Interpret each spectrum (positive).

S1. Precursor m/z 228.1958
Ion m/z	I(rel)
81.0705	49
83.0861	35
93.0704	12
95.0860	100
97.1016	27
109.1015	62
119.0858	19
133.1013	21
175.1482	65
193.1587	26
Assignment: Ion formula C13H26NO2+; adduct and structure open. It comes off at 562 s.
Peaks: 81.0705 C6H9+ (C7H17NO2 lost) | 83.0861 C6H11+ (C7H15NO2 lost) | 93.0704 C7H9+ (C6H17NO2 lost) | 95.0860 C7H11+ (C6H15NO2 lost) | 97.1016 C7H13+ (C6H13NO2 lost) | 109.1015 C8H13+ (C5H13NO2 lost) | 119.0858 C9H11+ (C4H15NO2 lost) | 133.1013 C10H13+ (C3H13NO2 lost) | 175.1482 C13H19+ (2 H2O + NH3 lost) | 193.1587 C13H21O+ (H2O + NH3 lost)

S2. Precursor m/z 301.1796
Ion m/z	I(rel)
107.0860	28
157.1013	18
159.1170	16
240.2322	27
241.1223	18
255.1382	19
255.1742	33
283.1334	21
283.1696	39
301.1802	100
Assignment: Ion formula C19H25O3+; adduct and structure open. It comes off at 563 s.
Peaks: 107.0860 C8H11+ (C11H14O3 lost) | 157.1013 C12H13+ (C7H12O3 lost) | 159.1170 C12H15+ (C7H10O3 lost) | 241.1223 C16H17O2+ (C3H8O lost) | 255.1382 C17H19O2+ (C2H6O lost) | 255.1742 C18H23O+ (CH2O2 lost) | 283.1696 C19H23O2+ (H2O lost) | 301.1802 C19H25O3+ precursor

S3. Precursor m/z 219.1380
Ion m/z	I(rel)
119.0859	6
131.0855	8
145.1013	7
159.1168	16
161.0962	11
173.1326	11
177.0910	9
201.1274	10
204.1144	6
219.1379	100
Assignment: Ion formula C14H19O2+; adduct and structure open. It comes off at 567 s.
Peaks: 119.0859 C9H11+ (C5H8O2 lost) | 131.0855 C10H11+ (C4H8O2 lost) | 159.1168 C12H15+ (C2H4O2 lost) | 161.0962 C11H13O+ (C3H6O lost) | 173.1326 C13H17+ (CH2O2 lost) | 177.0910 C11H13O2+ (C3H6 lost) | 201.1274 C14H17O+ (H2O lost) | 204.1144 C13H16O2+• | 219.1379 C14H19O2+ precursor

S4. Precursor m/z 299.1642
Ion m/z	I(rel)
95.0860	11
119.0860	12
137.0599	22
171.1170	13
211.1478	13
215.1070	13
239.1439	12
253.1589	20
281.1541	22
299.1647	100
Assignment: Ion formula C19H23O3+; adduct and structure open. It comes off at 569 s.
Peaks: 95.0860 C7H11+ | 119.0860 C9H11+ (C10H12O3 lost) | 137.0599 C8H9O2+ (C11H14O lost) | 171.1170 C13H15+ (C6H8O3 lost) | 215.1070 C14H15O2+ (C5H8O lost) | 239.1439 C17H19O+ (C2H4O2 lost) | 253.1589 C18H21O+ (CH2O2 lost) | 281.1541 C19H21O2+ (H2O lost) | 299.1647 C19H23O3+ precursor

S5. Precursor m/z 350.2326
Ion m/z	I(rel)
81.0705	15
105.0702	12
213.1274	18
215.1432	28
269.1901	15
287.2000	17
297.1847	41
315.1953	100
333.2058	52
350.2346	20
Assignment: Likely formula C20H28O4 ([M+NH4]+, ion C20H32NO4+). It comes off at 571 s.
Peaks: 81.0705 C6H9+ | 105.0702 C8H9+ | 215.1432 C15H19O+ (C5H13NO3 lost) | 269.1901 C19H25O+ (CH7NO3 lost) | 315.1953 C20H27O3+ (H2O + NH3 lost) | 350.2346 C20H32NO4+ precursor

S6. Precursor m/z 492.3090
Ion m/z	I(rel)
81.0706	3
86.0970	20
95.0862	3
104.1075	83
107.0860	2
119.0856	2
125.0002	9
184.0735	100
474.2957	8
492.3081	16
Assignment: [M+H]+ of LPC 16:2, C24H46NO7P (rule-based lipid annotation). It comes off at 573 s.
Peaks: 86.0970 C5H12N+ | 104.1075 C5H14NO+ | 125.0002 C2H6O4P+ | 184.0735 C5H15NO4P+ | 492.3081 C24H47NO7P+ precursor

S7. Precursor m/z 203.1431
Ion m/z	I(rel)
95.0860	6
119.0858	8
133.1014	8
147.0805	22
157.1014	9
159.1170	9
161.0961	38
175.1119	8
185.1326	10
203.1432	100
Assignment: Ion formula C14H19O+; adduct and structure open. It comes off at 573 s.
Peaks: 95.0860 C7H11+ (C7H8O lost) | 119.0858 C9H11+ (C5H8O lost) | 133.1014 C10H13+ (C4H6O lost) | 147.0805 C10H11O+ (C4H8 lost) | 157.1014 C12H13+ (C2H6O lost) | 159.1170 C12H15+ (C2H4O lost) | 161.0961 C11H13O+ (C3H6 lost) | 175.1119 C12H15O+ (C2H4 lost) | 185.1326 C14H17+ (H2O lost) | 203.1432 C14H19O+ precursor

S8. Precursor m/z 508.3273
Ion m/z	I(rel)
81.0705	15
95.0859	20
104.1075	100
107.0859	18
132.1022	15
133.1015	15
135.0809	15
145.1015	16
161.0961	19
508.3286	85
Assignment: Ion formula C28H46NO7+; adduct and structure open. It comes off at 574 s.
Peaks: 81.0705 C6H9+ | 95.0859 C7H11+ | 104.1075 C5H14NO+ | 107.0859 C8H11+ | 132.1022 C6H14NO2+ | 133.1015 C10H13+ | 135.0809 C9H11O+ | 161.0961 C11H13O+ | 508.3286 C28H46NO7+ precursor

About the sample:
Source given for the study: environmental samples
Acquired on: Q Exactive
Preparation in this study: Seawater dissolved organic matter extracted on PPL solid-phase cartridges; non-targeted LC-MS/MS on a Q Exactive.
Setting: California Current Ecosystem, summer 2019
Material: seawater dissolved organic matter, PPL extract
Extract: PPL solid-phase extraction
Title: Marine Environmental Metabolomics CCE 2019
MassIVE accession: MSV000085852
